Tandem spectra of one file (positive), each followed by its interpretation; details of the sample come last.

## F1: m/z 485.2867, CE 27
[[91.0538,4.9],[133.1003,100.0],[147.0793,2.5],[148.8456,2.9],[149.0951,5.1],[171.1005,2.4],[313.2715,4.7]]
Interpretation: Characteristic ions: 91.0538 benzyl/tropylium. Level 3: C29H40O6 | [M+H]+ | c1cc(CCC)ccc1C1OC(CCC)C2OC(c3ccc(CCC)cc3)OC(C(O)CO)C2O1 or isomer. It comes off at 2.9 min.

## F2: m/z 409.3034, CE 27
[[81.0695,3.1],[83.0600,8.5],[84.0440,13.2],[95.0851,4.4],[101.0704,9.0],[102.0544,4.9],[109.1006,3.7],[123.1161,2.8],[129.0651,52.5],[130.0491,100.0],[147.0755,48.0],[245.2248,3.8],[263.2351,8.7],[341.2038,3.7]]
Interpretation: Peaks explained: 147.0755 C5H11N2O3+, 130.0491 C5H8NO3+, 129.0651 C5H9N2O2+. Likely formula C23H40N2O4 ([M+H]+, ion C23H41N2O4+). Class: Carboxylic acids and derivatives. (p = 0.91). It comes off at 2.9 min.

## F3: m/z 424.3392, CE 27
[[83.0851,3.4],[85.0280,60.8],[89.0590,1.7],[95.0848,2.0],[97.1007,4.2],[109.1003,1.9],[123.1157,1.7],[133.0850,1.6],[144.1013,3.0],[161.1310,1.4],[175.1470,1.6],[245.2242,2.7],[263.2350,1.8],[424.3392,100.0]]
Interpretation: Fragment formulas: 144.1013 C7H14NO2+, 97.1007 C7H13+, 85.0280 C4H5O2+, 83.0851 C6H11+. Ion formula C25H46NO4+; adduct and structure open. Class: Fatty Acyls. (p = 1.00). It comes off at 3.0 min.

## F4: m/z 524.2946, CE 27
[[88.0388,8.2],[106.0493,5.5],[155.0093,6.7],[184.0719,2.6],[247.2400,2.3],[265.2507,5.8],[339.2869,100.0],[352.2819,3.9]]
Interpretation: Assigned ions: 339.2869 C21H39O3+, 155.0093 C3H8O5P+, 88.0388 C3H6NO2+. Ion formula C24H47NO9P+; adduct and structure open. Class: Glycerophospholipids. (p = 1.00). It comes off at 2.9 min.

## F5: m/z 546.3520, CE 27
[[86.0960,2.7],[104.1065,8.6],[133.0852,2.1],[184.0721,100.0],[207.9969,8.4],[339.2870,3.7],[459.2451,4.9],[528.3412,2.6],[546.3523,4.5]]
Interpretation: Main product ions: 459.2451 C23H40O7P+, 184.0721 C5H15NO4P+, 104.1065 C5H14NO+. Level 3: LPC 20:3 | C28H52NO7P | [M+H]+. The chain is known only by its carbons and double bonds. It comes off at 2.9 min.

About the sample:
Species: Helicoverpa armigera
Acquired on: Thermo Fusion Tribrid Orbitrap
Method: positive mode
Treatment: artificial diet with rCanPI-7 protease inhibitor
Time: early response (0.5-6 h)
Medium: artificial diet
Material: whole larvae
Sample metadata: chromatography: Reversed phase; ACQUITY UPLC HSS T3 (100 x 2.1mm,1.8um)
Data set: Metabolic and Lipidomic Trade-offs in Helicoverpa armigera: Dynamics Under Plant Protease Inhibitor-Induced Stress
